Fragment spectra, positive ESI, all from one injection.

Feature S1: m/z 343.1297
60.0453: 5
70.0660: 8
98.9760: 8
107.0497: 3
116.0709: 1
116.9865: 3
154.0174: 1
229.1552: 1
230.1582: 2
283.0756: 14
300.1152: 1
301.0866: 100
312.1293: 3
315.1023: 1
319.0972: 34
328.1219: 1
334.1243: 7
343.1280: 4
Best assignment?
Not annotated. Eluted at 474 s.

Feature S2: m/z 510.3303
70.0660: 100 (C4H8N+)
72.0817: 3
86.0971: 14 (C5H12N+)
116.0712: 8 (C5H10NO2+)
137.0523: 2
141.1023: 8 (C7H13N2O+)
169.0976: 9 (C8H13N2O2+)
171.1497: 8 (C9H19N2O+)
183.1501: 15 (C10H19N2O+)
187.1082: 14 (C8H15N2O3+)
199.1445: 4 (C10H19N2O2+)
211.1447: 24 (C11H19N2O2+)
213.1241: 43 (C10H17N2O3+)
213.8125: 2
229.1552: 53 (C11H21N2O3+)
282.1820: 7 (C14H24N3O3+)
300.1923: 4 (C14H26N3O4+)
510.3296: 14 (C25H44N5O6+ (precursor))
Which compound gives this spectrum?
Likely formula C25H43N5O6 ([M+H]+, ion C25H44N5O6+). Likely class: Polypeptides. Eluted at 463 s.

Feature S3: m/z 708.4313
70.0660: 74 (C4H8N+)
72.0817: 62 (C4H10N+)
86.0971: 9 (C5H12N+)
116.0710: 12 (C5H10NO2+)
169.1342: 27 (C9H17N2O+)
171.1495: 11 (C9H19N2O+)
197.1293: 41 (C10H17N2O2+)
199.1083: 25 (C9H15N2O3+)
213.1241: 100 (C10H17N2O3+)
280.1666: 23 (C14H22N3O3+)
296.1978: 7 (C15H26N3O3+)
298.1771: 41 (C14H24N3O4+)
352.2250: 6
397.2460: 66
402.3116: 6
459.9377: 7
496.3142: 65 (C24H42N5O6+)
641.2305: 6
Annotation?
Likely formula C34H57N7O9 ([M+H]+, ion C34H58N7O9+). Likely class: Polypeptides. Eluted at 469 s.
Candidates for C34H57N7O9 [M+H]+, with the chance of each: CC(C)C(NC(=O)C(NC(=O)C1CCCN1C(=O)C(N)C(C)O)C(C)C)C(=O)NC(C(=O)N1CCCC1C(=O)N1CCCC1C(=O)O)C(C)C, p=0.49; something else, p=0.51

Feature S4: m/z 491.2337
70.0660: 100 (C4H8N+)
71.0694: 16
86.0972: 12 (C5H12N+)
116.0712: 21 (C5H10NO2+)
120.0814: 11 (C8H10N+)
136.0762: 28 (C8H10NO+)
137.0795: 17
183.1498: 17 (C10H19N2O+)
184.1533: 12
211.1447: 17 (C11H19N2O2+)
212.1483: 16 (C12H22NS+)
233.1291: 11 (C13H17N2O2+)
234.1326: 15 (C14H20NS+)
262.1277: 9 (C15H20NOS+)
263.1405: 25 (C14H19N2O3+)
280.1382: 9 (C15H22NO2S+)
376.1698: 9 (C19H26N3O3S+)
376.2141: 11 (C21H30NO5+)
Which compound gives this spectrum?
Likely formula C24H34N4O5S ([M+H]+, ion C24H35N4O5S+). Likely class: Polypeptides. Eluted at 424 s.
Candidates for C24H34N4O5S [M+H]+, with the chance of each: CSCCC(N)C(=O)N1CCCC1C(=O)NC(Cc1ccccc1)C(=O)N1CCCC1C(=O)O (in silico), p=0.16; something else, p=0.84

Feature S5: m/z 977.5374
70.0660: 20 (C4H8N+)
86.0972: 3
116.0712: 9 (C5H10NO2+)
126.0555: 1
136.0762: 23 (C8H10NO+)
183.1498: 15 (C10H19N2O+)
211.1448: 25 (C11H19N2O2+)
233.1291: 13 (C13H17N2O2+)
261.1239: 11 (C14H17N2O3+)
279.1348: 19 (C14H19N2O4+)
374.2083: 14 (C20H28N3O4+)
376.1877: 5 (C19H26N3O5+)
489.2723: 100
What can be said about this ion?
The ion is C50H73N8O12+. Likely class: Polypeptides. Eluted at 424 s.

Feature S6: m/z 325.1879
69.0707: 2
70.0296: 6 (C3H4NO+)
70.0660: 100 (C4H8N+)
86.0972: 36 (C5H12N+)
87.0560: 81 (C3H7N2O+)
98.0607: 7 (C5H8NO+)
115.0872: 2
125.0715: 3
126.0555: 6 (C6H8NO2+)
167.0820: 9 (C8H11N2O2+)
183.1498: 27 (C10H19N2O+)
184.1087: 11 (C8H14N3O2+)
210.1607: 3
211.1447: 35 (C11H19N2O2+)
212.1036: 51 (C9H14N3O3+)
220.1449: 4
307.1771: 7 (C15H23N4O3+)
325.1879: 17 (C15H25N4O4+ (precursor))
What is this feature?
Likely formula C15H24N4O4 ([M+H]+, ion C15H25N4O4+). Likely class: Carboxylic acids and derivatives. Eluted at 450 s.

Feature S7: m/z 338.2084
70.0660: 17 (C4H8N+)
84.0815: 21 (C5H10N+)
86.0972: 2
98.0971: 37 (C6H12N+)
100.0763: 3
100.1127: 1
128.0711: 41 (C6H10NO2+)
167.1548: 100 (C10H19N2+)
185.0927: 5 (C8H13N2O3+)
195.1499: 55 (C11H19N2O+)
223.1447: 88 (C12H19N2O2+)
241.1553: 16 (C12H21N2O3+)
338.2083: 15 (C17H28N3O4+ (precursor))
What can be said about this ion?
Likely formula C17H27N3O4 ([M+H]+, ion C17H28N3O4+). Likely class: Carboxylic acids and derivatives. Eluted at 441 s.

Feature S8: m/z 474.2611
70.0660: 100 (C4H8N+)
86.0972: 4
87.0812: 1
115.0759: 1
120.0815: 1
122.0719: 1
183.1498: 2
184.1338: 13 (C10H18NO2+)
212.1288: 10 (C11H18NO3+)
229.1554: 1
235.1561: 1
236.1593: 2
247.1116: 4
248.1146: 2
260.1497: 2
263.1389: 1
263.1515: 6
264.1543: 5
Annotation?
Likely formula C25H35N3O6 ([M+H]+, ion C25H36N3O6+). Eluted at 455 s.

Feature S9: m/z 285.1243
70.0660: 81 (C4H8N+)
86.0971: 4
110.0718: 4
114.0556: 100 (C5H8NO2+)
116.0711: 10 (C5H10NO2+)
121.0655: 4 (C8H9O+)
130.0657: 58 (C9H8N+)
131.0689: 36
144.0812: 45 (C10H10N+)
145.1175: 2
170.0606: 84 (C11H8NO+)
171.0641: 3
172.0762: 18 (C11H10NO+)
237.1231: 4
239.1182: 5 (C15H15N2O+)
257.1292: 9 (C15H17N2O2+)
267.1139: 18 (C16H15N2O2+)
285.1238: 56 (C16H17N2O3+ (precursor))
Identity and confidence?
The ion is C16H17N2O3+. Likely class: Carboxylic acids and derivatives. Eluted at 414 s.
Candidates for C16H18N2O4 [M+H-H2O]+, with the chance of each: O=C(O)C1CCCN1C(=O)C(O)Cc1c[nH]c2ccccc12 (in silico), p=0.13; something else, p=0.87

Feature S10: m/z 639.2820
70.0660: 17 (C4H8N+)
86.0972: 30 (C5H12N+)
120.0814: 100 (C8H10N+)
131.1183: 6 (C6H15N2O+)
146.0276: 18 (C5H8NO2S+)
171.0770: 20 (C7H11N2O3+)
188.1441: 6 (C13H18N+)
189.0872: 7 (C7H13N2O4+)
191.0492: 16
221.1291: 23 (C12H17N2O2+)
233.1657: 6 (C14H21N2O+)
240.0987: 8 (C10H14N3O4+)
249.1238: 18 (C13H17N2O3+)
270.1451: 8
304.1336: 18
318.1453: 8
603.2624: 7 (C28H39N6O7S+)
639.2828: 20 (C28H43N6O9S+ (precursor))
Identity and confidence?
Likely formula C28H42N6O9S ([M+H]+, ion C28H43N6O9S+). Likely class: Carboxylic acids and derivatives. Eluted at 453 s.

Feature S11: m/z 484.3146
70.0660: 52 (C4H8N+)
72.0817: 26 (C4H10N+)
86.0972: 26 (C5H12N+)
127.0872: 49 (C6H11N2O+)
155.0819: 100 (C7H11N2O2+)
169.1344: 12 (C9H17N2O+)
185.1653: 19 (C10H21N2O+)
213.1602: 10 (C11H21N2O2+)
215.1397: 74 (C10H19N2O3+)
226.1557: 15 (C11H20N3O2+)
254.1506: 28 (C12H20N3O3+)
272.1612: 81 (C12H22N3O4+)
274.0393: 10
292.0503: 10
367.2357: 11 (C18H31N4O4+)
385.2453: 10 (C18H33N4O5+)
456.2737: 19
484.3130: 22 (C23H42N5O6+ (precursor))
What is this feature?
Likely formula C23H41N5O6 ([M+H]+, ion C23H42N5O6+). Likely class: Polypeptides. Eluted at 435 s.
Candidates for C23H41N5O6 [M+H]+, with the chance of each: CC(C)CC(NC(=O)C(N)C(C)C)C(=O)NCC(=O)N1CCCC1C(=O)NC(C(=O)O)C(C)C, p=0.47; CCC(C)C(NC(=O)C(N)C(C)C)C(=O)NCC(=O)N1CCCC1C(=O)NC(C(=O)O)C(C)C (in silico), p=0.04; CCC(C)C(N)C(=O)NC(C(=O)NCC(=O)N1CCCC1C(=O)NC(C(=O)O)C(C)C)C(C)C (in silico), p=0.04; something else, p=0.45

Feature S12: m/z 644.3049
70.0660: 100 (C4H8N+)
101.0715: 5 (C4H9N2O+)
116.0716: 6 (C5H10NO2+)
125.0716: 59 (C6H9N2O+)
130.0658: 7 (C9H8N+)
133.0613: 7 (C4H9N2O3+)
159.0920: 23 (C10H11N2+)
177.9172: 6
183.1496: 8 (C10H19N2O+)
256.1453: 28 (C15H18N3O+)
284.1399: 32 (C16H18N3O2+)
344.1825: 11 (C15H26N3O6+)
399.1669: 12
501.0136: 6
527.2285: 7
582.9784: 6
625.8883: 6
644.3052: 23 (C30H42N7O9+ (precursor))
Annotation?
Likely formula C30H41N7O9 ([M+H]+, ion C30H42N7O9+). Eluted at 474 s.

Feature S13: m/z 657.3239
70.0659: 3 (C4H8N+)
230.0912: 1
274.1538: 5 (C13H21N3NaO2+)
292.1273: 1
295.7400: 1
316.1640: 3 (C15H23N3NaO3+)
336.1534: 3
362.1703: 3 (C16H25N3NaO5+)
387.2372: 2
441.2131: 1
459.2231: 13
484.2907: 1
510.2707: 3
556.2759: 31 (C26H39N5NaO7+)
595.3235: 16 (C29H44N6NaO6+)
613.2960: 3
639.3165: 4
657.3237: 100 (C30H46N6NaO9+ (precursor))
Which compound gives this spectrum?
Likely formula C30H46N6O9 ([M+Na]+, ion C30H46N6NaO9+). Likely class: Polypeptides. Eluted at 469 s.
Candidates for C30H46N6O9 [M+Na]+, with the chance of each: CC(C)CC(NC(=O)C1CCCN1C(=O)C1CCC(=O)N1)C(=O)N1CCCC1C(=O)N1CCCC1C(=O)NC(C(=O)O)C(C)O (in silico), p=0.13; CCC(C)C(NC(=O)C1CCCN1C(=O)C1CCC(=O)N1)C(=O)N1CCCC1C(=O)N1CCCC1C(=O)NC(C(=O)O)C(C)O (in silico), p=0.07; something else, p=0.80

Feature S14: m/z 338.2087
70.0660: 33 (C4H8N+)
72.0816: 5 (C4H10N+)
74.0609: 5 (C3H8NO+)
84.0455: 1
84.0816: 24 (C5H10N+)
86.0972: 6 (C5H12N+)
98.0971: 27 (C6H12N+)
110.0722: 2
116.0713: 5 (C5H10NO2+)
120.0815: 2
128.0712: 36 (C6H10NO2+)
167.1549: 100 (C10H19N2+)
185.0930: 5 (C8H13N2O3+)
195.1499: 47 (C11H19N2O+)
223.1449: 52 (C12H19N2O2+)
241.1551: 10 (C12H21N2O3+)
260.1380: 1
338.2089: 7 (C17H28N3O4+ (precursor))
Identity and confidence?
Likely formula C17H27N3O4 ([M+H]+, ion C17H28N3O4+). Likely class: Carboxylic acids and derivatives. Eluted at 420 s.

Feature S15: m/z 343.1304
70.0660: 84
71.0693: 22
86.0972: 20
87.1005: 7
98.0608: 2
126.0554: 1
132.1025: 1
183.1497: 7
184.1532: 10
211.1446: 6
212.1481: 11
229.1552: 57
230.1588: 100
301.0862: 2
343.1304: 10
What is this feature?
No annotation. Eluted at 412 s.

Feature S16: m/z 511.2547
70.0660: 14 (C4H8N+)
71.0693: 2
86.0972: 3 (C5H12N+)
154.0846: 2 (C6H13NNaO2+)
171.1496: 2 (C9H19N2O+)
204.0636: 9 (C9H11NNaO3+)
213.1244: 11 (C10H17N2O3+)
214.1276: 7
233.1268: 3 (C11H18N2NaO2+)
236.9294: 2
251.1374: 9 (C11H20N2NaO3+)
301.1160: 6 (C11H17N4O6+)
368.1956: 12 (C19H27N3NaO3+)
396.1928: 2 (C22H26N3O4+)
405.4793: 2
414.2011: 31 (C20H29N3NaO5+)
454.0997: 2
511.2542: 100 (C25H36N4NaO6+ (precursor))
Identity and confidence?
Likely formula C25H36N4O6 ([M+Na]+, ion C25H36N4NaO6+). Likely class: Polypeptides. Eluted at 421 s.
Candidates for C25H36N4O6 [M+Na]+, with the chance of each: CC(C)CC(N)C(=O)N1CCCC1C(=O)NC(Cc1ccc(O)cc1)C(=O)N1CCCC1C(=O)O, p=0.11; CCC(C)C(N)C(=O)N1CCCC1C(=O)NC(Cc1ccc(O)cc1)C(=O)N1CCCC1C(=O)O (in silico), p=0.08; something else, p=0.81

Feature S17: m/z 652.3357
70.0660: 100 (C4H8N+)
86.0971: 8 (C5H12N+)
126.0552: 2
136.0760: 22 (C8H10NO+)
147.0769: 2
183.1499: 24 (C10H19N2O+)
211.1447: 18 (C11H19N2O2+)
217.1189: 3
226.1188: 3
233.1293: 13 (C13H17N2O2+)
244.1300: 18 (C10H18N3O4+)
261.1237: 3
279.1347: 60 (C14H19N2O4+)
314.1719: 12 (C14H24N3O5+)
374.2075: 7
442.1981: 7 (C23H28N3O6+)
461.7156: 2
652.3344: 6 (C34H46N5O8+ (precursor))
Best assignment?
Likely formula C34H45N5O8 ([M+H]+, ion C34H46N5O8+). Eluted at 470 s.
Candidates for C34H45N5O8 [M+H]+, with the chance of each: CC(C)CC(N)C(=O)N1CCCC1C(=O)NC(Cc1ccc(O)cc1)C(=O)N1CCCC1C(=O)NC(Cc1ccc(O)cc1)C(=O)O, p=0.45; CCC(C)C(N)C(=O)N1CCCC1C(=O)NC(Cc1ccc(O)cc1)C(=O)N1CCCC1C(=O)NC(Cc1ccc(O)cc1)C(=O)O (in silico), p=0.05; something else, p=0.50

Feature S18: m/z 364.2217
70.0660: 9 (C4H8N+)
72.0816: 2
84.0813: 1
86.0971: 3
116.0710: 1
120.0812: 2
138.0529: 12 (C5H9NNaO2+)
154.0843: 17 (C6H13NNaO2+)
171.1498: 1
217.1191: 2
217.1338: 1
221.1295: 2
233.1265: 7 (C11H18N2NaO2+)
251.1373: 63 (C11H20N2NaO3+)
364.2215: 100 (C17H31N3NaO4+ (precursor))
Which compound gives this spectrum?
Likely formula C17H31N3O4 ([M+Na]+, ion C17H31N3NaO4+). Likely class: Carboxylic acids and derivatives. Eluted at 410 s.
Candidates for C17H31N3O4 [M+Na]+, with the chance of each: diprotin A, CCC(C)C(N)C(=O)N1CCCC1C(=O)NC(C(=O)O)C(C)CC, p=0.13; something else, p=0.87

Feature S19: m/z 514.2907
70.0660: 43 (C4H8N+)
72.0816: 15 (C4H10N+)
86.0970: 2
159.0768: 7 (C6H11N2O3+)
183.1497: 3
187.0718: 7 (C7H11N2O4+)
229.1553: 100 (C11H21N2O3+)
241.1189: 3
286.1408: 2
Identity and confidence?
The ion is C23H40N5O8+. Eluted at 484 s.

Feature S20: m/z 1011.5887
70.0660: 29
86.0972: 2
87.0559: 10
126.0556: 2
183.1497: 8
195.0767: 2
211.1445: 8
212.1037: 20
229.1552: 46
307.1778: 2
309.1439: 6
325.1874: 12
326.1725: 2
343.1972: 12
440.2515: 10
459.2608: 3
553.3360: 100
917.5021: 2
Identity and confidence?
Unassigned. Eluted at 452 s.

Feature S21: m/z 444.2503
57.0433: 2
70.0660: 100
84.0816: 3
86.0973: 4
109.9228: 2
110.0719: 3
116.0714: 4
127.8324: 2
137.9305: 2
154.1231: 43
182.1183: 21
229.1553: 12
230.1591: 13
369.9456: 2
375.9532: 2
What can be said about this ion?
Unknown. Eluted at 466 s.

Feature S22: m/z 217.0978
70.0660: 10 (C4H8N+)
72.0452: 30 (C3H6NO+)
100.0400: 100 (C4H6NO2+)
105.0705: 1
111.0447: 8 (C6H7O2+)
118.0657: 35 (C8H8N+)
120.0815: 4
130.0656: 20 (C9H8N+)
148.0760: 1
155.0708: 13
157.0765: 36 (C10H9N2+)
158.0605: 28 (C10H8NO+)
171.0922: 6 (C11H11N2+)
172.1126: 21
173.0816: 9
175.0872: 60 (C10H11N2O+)
199.0872: 5 (C12H11N2O+)
217.0975: 9 (C12H13N2O2+ (precursor))
Which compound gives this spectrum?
The ion is C12H13N2O2+. Eluted at 461 s.

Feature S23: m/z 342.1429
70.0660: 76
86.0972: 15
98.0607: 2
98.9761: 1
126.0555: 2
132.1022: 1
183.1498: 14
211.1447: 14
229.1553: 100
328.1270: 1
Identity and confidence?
Not annotated. Eluted at 437 s.

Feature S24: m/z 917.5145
70.0660: 85 (C4H8N+)
72.0817: 14 (C4H10N+)
84.0666: 2
98.0610: 4
126.0556: 6 (C6H8NO2+)
169.1341: 49 (C9H17N2O+)
197.1291: 67 (C10H17N2O2+)
263.1398: 72 (C14H19N2O3+)
360.1929: 100 (C19H26N3O4+)
459.2615: 78
485.9496: 3
580.4622: 4
816.9747: 3
Best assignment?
The ion is C48H69N8O10+. Likely class: Polypeptides. Eluted at 454 s.

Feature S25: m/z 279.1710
70.0660: 7 (C4H8N+)
86.0972: 8 (C5H12N+)
88.0401: 100 (C3H6NO2+)
116.0712: 3
116.1076: 2
118.0656: 4 (C8H8N+)
120.0814: 6 (C8H10N+)
136.0761: 42 (C8H10NO+)
144.1023: 49 (C7H14NO2+)
148.0761: 5 (C9H10NO+)
149.0236: 4
166.0868: 1
233.1659: 2
279.1705: 10 (C15H23N2O3+ (precursor))
Annotation?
Likely formula C15H22N2O3 ([M+H]+, ion C15H23N2O3+). Likely class: Carboxylic acids and derivatives. Eluted at 436 s.
Candidates for C15H22N2O3 [M+H]+, with the chance of each: CC(C)CC(NCCC(=O)c1ccccc1N)C(=O)O (in silico), p=0.06; 2-[(3-anilino-3-oxopropyl)amino]-4-methylpentanoic acid, CC(C)CC(NCCC(=O)Nc1ccccc1)C(=O)O, p=0.06; something else, p=0.88

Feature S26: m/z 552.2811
70.0660: 27 (C4H8N+)
84.0814: 2 (C5H10N+)
86.0971: 3 (C5H12N+)
86.9892: 2
110.0721: 7 (C5H8N3+)
134.0916: 2
151.8481: 2
183.1496: 2 (C10H19N2O+)
296.1382: 4 (C15H19N3NaO2+)
308.1582: 3 (C10H22N5O6+)
342.1429: 14
348.1422: 2
348.2429: 2 (C21H31N3Na+)
409.2222: 2 (C21H30N4NaO3+)
439.1965: 46 (C21H28N4NaO5+)
455.2276: 3 (C22H32N4NaO5+)
464.8118: 2
552.2810: 100 (C27H39N5NaO6+ (precursor))
Identity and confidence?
Likely formula C27H39N5O6 ([M+Na]+, ion C27H39N5NaO6+). Eluted at 479 s.
Candidates for C27H39N5O6 [M+Na]+, with the chance of each: CCC(C)C(NC(=O)C1CCCN1C(=O)C(Cc1ccccc1)NC(=O)CNC(=O)C1CCCN1)C(=O)O (in silico), p=0.07; CCC(C)C(NC(=O)C1CCCN1C(=O)C(Cc1ccccc1)NC(=O)C1CCCN1C(=O)CN)C(=O)O, p=0.04; CC(C)CC(NC(=O)C1CCCN1C(=O)C(Cc1ccccc1)NC(=O)CNC(=O)C1CCCN1)C(=O)O (in silico), p=0.03; something else, p=0.86

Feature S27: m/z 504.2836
70.0660: 56 (C4H8N+)
84.0452: 42 (C4H6NO+)
84.0815: 8 (C5H10N+)
86.0973: 36 (C5H12N+)
101.0716: 100 (C4H9N2O+)
116.0711: 22 (C5H10NO2+)
120.0814: 60 (C8H10N+)
129.1028: 18 (C6H13N2O+)
198.1498: 9 (C11H20NO2+)
226.1192: 43 (C10H16N3O3+)
226.1445: 19 (C12H20NO3+)
226.1556: 11 (C11H20N3O2+)
227.1033: 35 (C10H15N2O4+)
233.1654: 46 (C14H21N2O+)
242.1509: 8 (C11H20N3O3+)
244.1301: 26 (C10H18N3O4+)
261.1606: 20 (C15H21N2O2+)
389.2196: 24 (C20H29N4O4+)
Identity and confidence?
Likely formula C25H37N5O6 ([M+H]+, ion C25H38N5O6+). Likely class: Carboxylic acids and derivatives. Eluted at 428 s.
Candidates for C25H37N5O6 [M+H]+, with the chance of each: CC(C)CC(NC(=O)C(N)Cc1ccccc1)C(=O)NC(CCC(N)=O)C(=O)N1CCCC1C(=O)O (in silico), p=0.19; something else, p=0.81

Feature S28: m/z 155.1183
69.0707: 2 (C5H9+)
70.0660: 2 (C4H8N+)
71.0612: 1
72.0452: 3 (C3H6NO+)
84.0816: 4 (C5H10N+)
85.0768: 1
86.0972: 18 (C5H12N+)
87.0560: 2 (C3H7N2O+)
96.0815: 2 (C6H10N+)
98.0971: 10 (C6H12N+)
99.0559: 8 (C4H7N2O+)
100.1127: 2 (C6H14N+)
110.0970: 1
112.0637: 4
113.0715: 1
127.0870: 1
127.1235: 35 (C7H15N2+)
155.1183: 100 (C8H15N2O+ (precursor))
Annotation?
The ion is C8H15N2O+. Eluted at 410 s.

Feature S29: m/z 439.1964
70.0660: 93 (C4H8N+)
84.0816: 1
86.0972: 61 (C5H12N+)
98.0607: 6 (C5H8NO+)
116.0712: 26 (C5H10NO2+)
126.0555: 7 (C6H8NO2+)
183.1498: 78 (C10H19N2O+)
195.0747: 1
211.1447: 100 (C11H19N2O2+)
229.1553: 36 (C11H21N2O3+)
255.1711: 2
296.1377: 1
296.2339: 2
324.2290: 29
326.2082: 22
342.1430: 3
439.1966: 10 (C21H28N4NaO5+ (precursor))
Best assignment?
Likely formula C21H28N4O5 ([M+Na]+, ion C21H28N4NaO5+). Likely class: Polypeptides. Another ion of the same compound would help confirm this. Eluted at 410 s.

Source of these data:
Sample origin: Pseudomonas putida
Acquired on: Q Exactive
Preparation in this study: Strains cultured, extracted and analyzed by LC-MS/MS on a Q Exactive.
Strain: NA-1
Data set: Tiny Earth JGI strains Batch 1
Keywords: Tiny Earth, JGI, Antibiotic Discovery
